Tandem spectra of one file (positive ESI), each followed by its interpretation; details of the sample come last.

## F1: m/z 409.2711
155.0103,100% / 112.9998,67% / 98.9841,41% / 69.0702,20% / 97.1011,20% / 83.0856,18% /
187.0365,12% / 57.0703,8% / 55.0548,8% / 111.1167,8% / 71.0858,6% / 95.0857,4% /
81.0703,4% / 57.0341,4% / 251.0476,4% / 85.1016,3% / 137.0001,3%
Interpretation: Ion formula C25H38NaO3+; adduct and structure open. This ion alone may not settle the call. Confidence 0.95. Retention time: 5.1 min.

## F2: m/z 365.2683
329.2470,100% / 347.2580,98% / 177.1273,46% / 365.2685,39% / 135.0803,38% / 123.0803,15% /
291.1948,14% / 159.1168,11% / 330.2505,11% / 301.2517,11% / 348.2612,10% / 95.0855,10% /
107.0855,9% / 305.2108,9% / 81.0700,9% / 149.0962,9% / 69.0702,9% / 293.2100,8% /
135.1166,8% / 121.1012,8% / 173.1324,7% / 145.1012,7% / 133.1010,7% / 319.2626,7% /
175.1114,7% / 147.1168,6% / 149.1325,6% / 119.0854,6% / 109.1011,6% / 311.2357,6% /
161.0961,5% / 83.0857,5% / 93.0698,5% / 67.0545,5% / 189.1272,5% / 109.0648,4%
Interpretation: Ion C22H37O4+, likely [M+H]+ of C22H36O4; structure open. Confidence 0.78. Retention time: 5.1 min.

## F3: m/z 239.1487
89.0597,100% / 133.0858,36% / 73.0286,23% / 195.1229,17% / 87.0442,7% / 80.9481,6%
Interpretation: Ion formula C10H23O6+; adduct and structure open. Likely class: Organooxygen compounds. Confidence 1.00. Retention time: 5.5 min.

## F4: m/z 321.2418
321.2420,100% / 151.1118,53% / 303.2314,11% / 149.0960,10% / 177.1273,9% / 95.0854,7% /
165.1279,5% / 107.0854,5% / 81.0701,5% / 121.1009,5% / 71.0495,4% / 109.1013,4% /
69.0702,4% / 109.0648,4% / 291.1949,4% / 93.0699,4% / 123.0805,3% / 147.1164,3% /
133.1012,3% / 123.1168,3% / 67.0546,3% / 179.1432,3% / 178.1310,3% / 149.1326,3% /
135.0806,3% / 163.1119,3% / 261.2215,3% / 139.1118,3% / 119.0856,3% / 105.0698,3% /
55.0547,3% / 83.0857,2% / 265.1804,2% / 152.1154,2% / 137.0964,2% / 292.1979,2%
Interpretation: Fragment formulas: 303.2314 C20H31O2+, 177.1273 C12H17O+, 165.1279 C11H17O+, 151.1118 C10H15O+, 149.0960 C10H13O+, 95.0854 C7H11+. Ion formula C20H33O3+; adduct and structure open. Confidence 1.00. Retention time: 5.3 min.
Candidates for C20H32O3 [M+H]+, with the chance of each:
12,15-Epoxy-13,14-dimethyloctadeca-12,14,16-trienoic acid, CC=Cc1oc(CCCCCCCCCCC(=O)O)c(C)c1C 0.44
6-Oxocativic acid, CC1=CC(=O)C2C(C)(C)CCCC2(C)C1CCC(C)CC(=O)O 0.07
not listed 0.49

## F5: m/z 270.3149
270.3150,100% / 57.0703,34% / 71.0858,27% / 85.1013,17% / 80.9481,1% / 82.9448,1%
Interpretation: Ion formula C18H40N+; adduct and structure open. Likely class: Organonitrogen compounds. Confidence 1.00. Retention time: 5.2 min.

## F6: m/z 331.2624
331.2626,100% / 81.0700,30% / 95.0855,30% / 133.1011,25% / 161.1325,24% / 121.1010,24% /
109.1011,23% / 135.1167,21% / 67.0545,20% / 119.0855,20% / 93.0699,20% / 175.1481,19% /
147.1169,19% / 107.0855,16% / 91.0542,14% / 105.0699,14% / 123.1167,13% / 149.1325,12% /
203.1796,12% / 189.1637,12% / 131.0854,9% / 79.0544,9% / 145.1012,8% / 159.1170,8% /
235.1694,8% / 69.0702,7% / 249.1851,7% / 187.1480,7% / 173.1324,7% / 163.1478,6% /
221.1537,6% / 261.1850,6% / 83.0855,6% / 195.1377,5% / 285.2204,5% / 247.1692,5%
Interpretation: Ion formula C22H35O2+; adduct and structure open. Likely class: Fatty Acyls. Confidence 1.00. Retention time: 5.4 min.

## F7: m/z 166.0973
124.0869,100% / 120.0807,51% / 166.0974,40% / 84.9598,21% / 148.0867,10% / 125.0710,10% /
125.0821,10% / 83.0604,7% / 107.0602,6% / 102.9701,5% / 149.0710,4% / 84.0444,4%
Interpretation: Ion C8H12N3O+, likely [M+H]+ of C8H11N3O; structure open. Confidence 0.74. Retention time: 5.2 min.

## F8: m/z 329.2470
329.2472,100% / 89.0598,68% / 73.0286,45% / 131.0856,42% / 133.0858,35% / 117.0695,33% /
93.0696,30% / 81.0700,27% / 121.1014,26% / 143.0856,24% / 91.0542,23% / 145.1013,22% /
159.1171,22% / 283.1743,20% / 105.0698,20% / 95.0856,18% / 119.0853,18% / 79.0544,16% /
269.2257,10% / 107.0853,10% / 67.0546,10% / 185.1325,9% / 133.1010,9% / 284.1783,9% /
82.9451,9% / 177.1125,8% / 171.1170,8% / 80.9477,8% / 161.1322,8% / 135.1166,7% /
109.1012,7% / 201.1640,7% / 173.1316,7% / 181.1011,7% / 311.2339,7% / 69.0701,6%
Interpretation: Ion formula C22H33O2+; adduct and structure open. Confidence 1.00. Retention time: 5.1 min.

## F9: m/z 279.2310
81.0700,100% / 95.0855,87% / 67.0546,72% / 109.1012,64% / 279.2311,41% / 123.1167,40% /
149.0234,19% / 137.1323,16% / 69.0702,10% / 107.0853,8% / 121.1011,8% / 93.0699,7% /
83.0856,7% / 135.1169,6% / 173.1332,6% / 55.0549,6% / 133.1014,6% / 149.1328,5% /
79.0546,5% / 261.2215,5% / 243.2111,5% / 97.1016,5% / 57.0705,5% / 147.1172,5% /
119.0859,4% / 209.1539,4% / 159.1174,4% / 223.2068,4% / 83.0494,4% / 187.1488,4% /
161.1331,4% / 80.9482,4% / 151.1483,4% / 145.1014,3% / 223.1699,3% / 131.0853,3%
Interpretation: Ion formula C18H31O2+; adduct and structure open. Likely class: Fatty Acyls. Confidence 1.00. Retention time: 5.1 min.

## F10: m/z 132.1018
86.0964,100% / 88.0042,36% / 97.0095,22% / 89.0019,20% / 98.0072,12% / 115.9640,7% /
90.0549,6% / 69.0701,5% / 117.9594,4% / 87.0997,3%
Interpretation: Ion C6H14NO2+, likely [M+H]+ of C6H13NO2; structure open. Likely class: Carboxylic acids and derivatives. Confidence 1.00. Retention time: 5.4 min.
Candidates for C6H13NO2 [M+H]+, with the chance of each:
Leucine, CC(C)CC(N)C(=O)O 0.13
Isoleucine, CCC(C)C(N)C(=O)O 0.06
Norleucine, CCCCC(N)C(=O)O 0.04
not listed 0.77

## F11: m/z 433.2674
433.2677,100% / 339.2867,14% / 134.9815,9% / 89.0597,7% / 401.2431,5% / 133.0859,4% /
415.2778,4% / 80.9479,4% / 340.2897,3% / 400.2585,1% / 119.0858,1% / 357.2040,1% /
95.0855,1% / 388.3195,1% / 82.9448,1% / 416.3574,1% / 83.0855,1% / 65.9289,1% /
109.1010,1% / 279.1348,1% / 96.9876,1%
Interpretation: Fragment formulas: 401.2431 C19H39NaO5P+, 339.2867 C19H40NaO3+, 134.9815 CH5NaO4P+, 89.0597 C4H9O2+. Ion C20H43NaO6P+, likely [M+Na]+ of C20H43O6P; structure open. Confidence 0.94. Retention time: 5.4 min.
Candidates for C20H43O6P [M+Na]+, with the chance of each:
mlpa(O-16:0), CCCCCCCCCCCCCCCCOCC(O)COP(=O)(O)OC 0.48
2,3-dioctoxypropyl methyl hydrogen phosphate, CCCCCCCCOCC(COP(=O)(O)OC)OCCCCCCCC 0.05
not listed 0.47

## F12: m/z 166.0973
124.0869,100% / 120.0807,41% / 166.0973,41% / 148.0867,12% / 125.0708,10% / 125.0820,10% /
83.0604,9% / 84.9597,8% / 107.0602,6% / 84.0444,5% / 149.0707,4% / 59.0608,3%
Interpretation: Fragments: 148.0867 C8H10N3+, 125.0708 C6H9N2O+, 124.0869 C6H10N3+, 107.0602 C6H7N2+, 84.0444 C4H6NO+, 83.0604 C4H7N2+. Ion C8H12N3O+, likely [M+H]+ of C8H11N3O; structure open. Confidence 0.85. Retention time: 5.4 min.
Candidates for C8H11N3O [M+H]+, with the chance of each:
N-(2,5-dimethylpyrimidin-4-yl)acetamide, CC(=O)Nc1nc(C)ncc1C (in silico) 0.09
CC(=O)Nc1cnc(C)nc1C (in silico) 0.04
CC(=O)Nc1nc(C)cnc1C (in silico) 0.04
not listed 0.83

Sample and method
Source given for the study: environmental samples
MS platform: Q Exactive
Preparation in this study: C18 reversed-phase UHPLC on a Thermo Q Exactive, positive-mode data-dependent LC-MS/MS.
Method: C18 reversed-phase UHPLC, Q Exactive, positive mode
Data set: EMP 500 Metabolomics
